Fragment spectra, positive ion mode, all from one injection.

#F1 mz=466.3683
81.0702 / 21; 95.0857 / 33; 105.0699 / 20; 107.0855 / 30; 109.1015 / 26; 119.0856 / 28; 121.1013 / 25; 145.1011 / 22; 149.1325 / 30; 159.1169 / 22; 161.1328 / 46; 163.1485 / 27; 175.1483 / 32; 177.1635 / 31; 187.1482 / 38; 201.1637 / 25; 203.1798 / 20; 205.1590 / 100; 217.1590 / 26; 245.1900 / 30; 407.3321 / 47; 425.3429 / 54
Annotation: Precursor ion composition C31H48NO2+; no structure assigned. Eluted at 6.7 min.

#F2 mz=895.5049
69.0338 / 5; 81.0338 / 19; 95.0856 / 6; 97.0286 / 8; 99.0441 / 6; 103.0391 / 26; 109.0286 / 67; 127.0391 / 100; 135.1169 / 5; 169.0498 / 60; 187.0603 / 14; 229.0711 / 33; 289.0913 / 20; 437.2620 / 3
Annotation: Peaks explained: 169.0498 C8H9O4+, 127.0391 C6H7O3+, 109.0286 C6H5O2+. Composition C47H75O16+; not identified further. Estimated probability 0.96. Eluted at 5.9 min.

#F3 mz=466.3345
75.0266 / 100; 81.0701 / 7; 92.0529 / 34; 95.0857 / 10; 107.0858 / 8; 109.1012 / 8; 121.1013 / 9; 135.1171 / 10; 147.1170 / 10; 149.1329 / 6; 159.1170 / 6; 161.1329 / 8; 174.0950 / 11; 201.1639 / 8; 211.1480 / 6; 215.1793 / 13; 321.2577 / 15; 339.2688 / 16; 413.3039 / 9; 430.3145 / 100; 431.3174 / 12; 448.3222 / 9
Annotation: Fragments: 430.3145 C27H44NOS+, 339.2688 C24H35O+, 92.0529 C3H10NS+, 75.0266 C3H7S+. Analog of Met-HDCA (CSCCC(NC(=O)CCC(C)C1CCC2C3CC(O)C4CC(O)CCC4(C)C3CCC12C)C(=O)O); mass difference -58.0055, -C2H2O2. (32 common, 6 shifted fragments) Likely C27H47NO3S, observed as [M+H]+. Treat the relationship as a lead only. Eluted at 5.9 min.

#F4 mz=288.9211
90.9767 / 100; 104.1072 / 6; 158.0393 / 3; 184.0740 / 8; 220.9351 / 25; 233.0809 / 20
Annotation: Unassigned. Eluted at 6.2 min.

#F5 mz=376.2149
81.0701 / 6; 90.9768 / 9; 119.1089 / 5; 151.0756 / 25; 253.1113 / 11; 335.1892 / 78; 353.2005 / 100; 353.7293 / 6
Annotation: No annotation. Eluted at 6.8 min.

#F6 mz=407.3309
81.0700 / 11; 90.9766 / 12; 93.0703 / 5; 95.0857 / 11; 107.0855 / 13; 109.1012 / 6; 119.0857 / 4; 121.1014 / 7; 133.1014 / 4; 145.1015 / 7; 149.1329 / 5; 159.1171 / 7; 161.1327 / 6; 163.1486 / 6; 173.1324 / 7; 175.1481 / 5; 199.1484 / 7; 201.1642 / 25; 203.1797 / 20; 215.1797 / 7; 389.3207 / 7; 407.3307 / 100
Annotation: Main product ions: 203.1797 C15H23+, 201.1642 C15H21+. Best ion formula, uncertain: C29H43O+. Estimated probability 0.89. Eluted at 7.3 min.

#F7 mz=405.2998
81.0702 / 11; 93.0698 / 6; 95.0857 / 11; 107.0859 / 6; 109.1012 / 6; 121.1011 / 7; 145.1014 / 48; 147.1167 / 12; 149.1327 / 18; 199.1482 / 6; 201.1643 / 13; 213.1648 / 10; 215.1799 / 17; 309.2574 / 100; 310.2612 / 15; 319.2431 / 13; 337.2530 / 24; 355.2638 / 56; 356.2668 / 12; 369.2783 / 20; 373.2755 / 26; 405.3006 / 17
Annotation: Neutral formula C25H40O4 ([M+H]+); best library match methyl (3alpha)-3-hydroxy-12-oxocholan-24-oate, SMILES COC(=O)CCC(C)C1CCC2C3CCC4CC(O)CCC4(C)C3CC(=O)C12C. Eluted at 6.4 min.

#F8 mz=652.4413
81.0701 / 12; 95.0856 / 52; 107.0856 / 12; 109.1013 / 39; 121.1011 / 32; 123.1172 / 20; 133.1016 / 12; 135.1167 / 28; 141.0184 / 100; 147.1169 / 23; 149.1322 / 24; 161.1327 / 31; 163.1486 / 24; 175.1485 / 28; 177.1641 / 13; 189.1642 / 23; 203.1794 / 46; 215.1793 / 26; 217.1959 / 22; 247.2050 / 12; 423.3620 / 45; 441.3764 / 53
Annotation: Ion C36H62NO9+, likely [M+NH4]+ of C36H58O9; structure open. Estimated probability 0.95. Eluted at 5.5 min.

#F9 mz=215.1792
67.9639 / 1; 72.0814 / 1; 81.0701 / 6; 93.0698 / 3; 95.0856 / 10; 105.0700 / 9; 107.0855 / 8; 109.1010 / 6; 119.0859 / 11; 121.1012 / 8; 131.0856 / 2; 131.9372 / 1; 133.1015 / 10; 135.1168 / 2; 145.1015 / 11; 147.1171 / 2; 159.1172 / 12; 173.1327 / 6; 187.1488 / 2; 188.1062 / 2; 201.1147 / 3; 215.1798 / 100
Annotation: Composition C16H23+; not identified further. Estimated probability 1.00. Eluted at 5.8 min.

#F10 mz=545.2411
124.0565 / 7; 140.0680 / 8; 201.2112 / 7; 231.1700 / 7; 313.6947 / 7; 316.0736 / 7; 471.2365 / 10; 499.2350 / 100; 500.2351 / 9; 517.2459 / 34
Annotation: Assigned ions: 517.2459 C27H30FN8O2+, 499.2350 C27H28FN8O+. Ion C28H30FN8O3+; neutral C28H29FN8O3, RDBE 18; structure open. Eluted at 5.8 min.

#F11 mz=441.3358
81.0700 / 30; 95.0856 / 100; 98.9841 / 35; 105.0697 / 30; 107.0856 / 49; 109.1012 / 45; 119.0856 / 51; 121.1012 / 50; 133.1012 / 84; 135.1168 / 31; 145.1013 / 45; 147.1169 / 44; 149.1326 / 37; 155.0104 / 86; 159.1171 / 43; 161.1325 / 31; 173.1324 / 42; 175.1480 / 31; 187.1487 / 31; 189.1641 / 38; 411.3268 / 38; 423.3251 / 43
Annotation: Composition C29H45O3+; not identified further. Estimated probability 0.98. Eluted at 6.2 min.

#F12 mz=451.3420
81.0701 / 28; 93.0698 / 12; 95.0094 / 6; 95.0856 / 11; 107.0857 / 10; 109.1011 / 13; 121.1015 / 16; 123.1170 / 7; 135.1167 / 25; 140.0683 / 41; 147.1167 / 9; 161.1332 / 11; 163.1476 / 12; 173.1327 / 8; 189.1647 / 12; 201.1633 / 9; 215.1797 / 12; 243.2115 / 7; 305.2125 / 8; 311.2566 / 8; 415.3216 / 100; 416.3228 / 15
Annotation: Ion C27H47O5+, likely [M+H]+ of C27H46O5; structure open. Class: Steroids and steroid derivatives. Estimated probability 0.94. Eluted at 5.6 min.
Ranked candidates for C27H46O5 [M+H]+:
- 0.13 CC(CCC(=O)OCCCO)C1CCC2C3CCC4CC(O)CCC4(C)C3CC(O)C12C
- 0.10 COCCOC(=O)CCC(C)C1CCC2C3CCC4CC(O)CCC4(C)C3CC(O)C12C
- 0.06 3alpha,12alpha,24R-Trihydroxy-5beta-cholestan-26-oic acid, CC(CCC(O)C(C)C(=O)O)C1CCC2C3CCC4CC(O)CCC4(C)C3CC(O)C12C
- 0.05 CC(CCCC(O)(C(=O)O)C(O)O)C1CCC2C3CCC4CCCCC4(C)C3CCC12C
- 0.66 none of these

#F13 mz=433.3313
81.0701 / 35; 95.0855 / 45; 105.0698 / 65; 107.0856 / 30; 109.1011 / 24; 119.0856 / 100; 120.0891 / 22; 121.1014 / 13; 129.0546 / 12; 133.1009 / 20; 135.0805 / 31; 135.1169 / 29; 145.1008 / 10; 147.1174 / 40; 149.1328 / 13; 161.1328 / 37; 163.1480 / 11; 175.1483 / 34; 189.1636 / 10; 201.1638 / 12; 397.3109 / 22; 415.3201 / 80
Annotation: Level 3: related to the [M+H-H2O]+ ion of ChenoDeoxyCholic acid, CC(CCC(=O)O)C1CCC2C3C(O)CC4CC(O)CCC4(C)C3CCC12C, with +C3H6O (+58.0419 Da). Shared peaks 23, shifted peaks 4. That gives C27H45O4+. The scaffold is a hypothesis. Eluted at 5.6 min.

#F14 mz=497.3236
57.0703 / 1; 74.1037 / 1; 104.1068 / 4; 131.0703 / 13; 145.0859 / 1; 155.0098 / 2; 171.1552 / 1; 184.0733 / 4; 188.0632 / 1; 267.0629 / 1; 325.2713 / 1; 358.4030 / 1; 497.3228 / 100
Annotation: Composition C29H46NaO5+; not identified further. Class: Prenol lipids. Another ion of the same compound would help confirm this. Estimated probability 0.91. Eluted at 6.6 min.

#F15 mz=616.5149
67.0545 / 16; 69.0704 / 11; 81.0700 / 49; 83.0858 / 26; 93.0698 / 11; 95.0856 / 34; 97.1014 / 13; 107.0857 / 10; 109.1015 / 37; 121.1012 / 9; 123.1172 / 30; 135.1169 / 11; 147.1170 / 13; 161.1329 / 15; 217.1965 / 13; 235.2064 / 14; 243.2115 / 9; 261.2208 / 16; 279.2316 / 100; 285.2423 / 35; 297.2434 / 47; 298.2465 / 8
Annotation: Main product ions: 297.2434 C18H33O3+, 279.2316 C18H31O2+, 109.1015 C8H13+, 81.0700 C6H9+. Composition C35H70NO7+; not identified further. Estimated probability 1.00. Eluted at 7.9 min.

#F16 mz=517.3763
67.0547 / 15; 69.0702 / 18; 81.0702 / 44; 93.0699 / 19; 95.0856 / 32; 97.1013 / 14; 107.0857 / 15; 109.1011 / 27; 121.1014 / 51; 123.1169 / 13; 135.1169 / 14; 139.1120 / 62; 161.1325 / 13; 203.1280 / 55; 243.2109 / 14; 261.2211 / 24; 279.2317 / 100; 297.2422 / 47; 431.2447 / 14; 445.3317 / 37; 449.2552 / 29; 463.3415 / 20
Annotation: Ion C28H53O8+, likely [M+H]+ of C28H52O8; structure open. Estimated probability 0.97. Eluted at 6.0 min.

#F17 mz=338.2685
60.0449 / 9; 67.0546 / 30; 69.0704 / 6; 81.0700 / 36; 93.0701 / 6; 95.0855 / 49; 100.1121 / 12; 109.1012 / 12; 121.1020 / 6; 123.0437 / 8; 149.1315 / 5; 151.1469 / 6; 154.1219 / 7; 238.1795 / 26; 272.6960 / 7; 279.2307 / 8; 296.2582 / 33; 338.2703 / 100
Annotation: Peaks explained: 296.2582 C18H34NO2+, 238.1795 C14H24NO2+, 109.1012 C8H13+, 95.0855 C7H11+, 81.0700 C6H9+, 67.0546 C5H7+. Composition C20H36NO3+; not identified further. Estimated probability 0.99. Eluted at 6.8 min.

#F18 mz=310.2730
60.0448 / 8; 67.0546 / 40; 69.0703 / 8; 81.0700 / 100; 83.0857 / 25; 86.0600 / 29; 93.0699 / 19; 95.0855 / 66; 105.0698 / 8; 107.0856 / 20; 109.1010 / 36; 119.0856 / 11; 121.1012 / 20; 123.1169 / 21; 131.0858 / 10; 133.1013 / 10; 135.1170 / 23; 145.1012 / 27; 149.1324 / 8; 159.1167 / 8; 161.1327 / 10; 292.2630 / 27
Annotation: Fragment formulas: 95.0855 C7H11+, 81.0700 C6H9+. Composition C19H36NO2+; not identified further. Estimated probability 1.00. Eluted at 5.6 min.

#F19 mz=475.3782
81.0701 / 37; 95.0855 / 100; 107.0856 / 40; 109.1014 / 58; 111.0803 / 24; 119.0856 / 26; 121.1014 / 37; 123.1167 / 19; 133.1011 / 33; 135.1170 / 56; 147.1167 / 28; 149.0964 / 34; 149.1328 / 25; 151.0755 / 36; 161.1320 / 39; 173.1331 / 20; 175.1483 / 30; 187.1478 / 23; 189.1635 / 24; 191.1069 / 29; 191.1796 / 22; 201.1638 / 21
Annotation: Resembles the [M+H-H2O]+ spectrum of Protopanaxadiol (CC(C)=CCCC(C)(O)C1CCC2(C)C1C(O)CC1C3(C)CCC(O)C(C)(C)C3CCC12C, m/z 443.3884); the precursor differs by +O2. 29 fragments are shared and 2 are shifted. That gives C30H51O4+. Likely change: two more oxygens. The scaffold is a hypothesis. Eluted at 6.1 min.
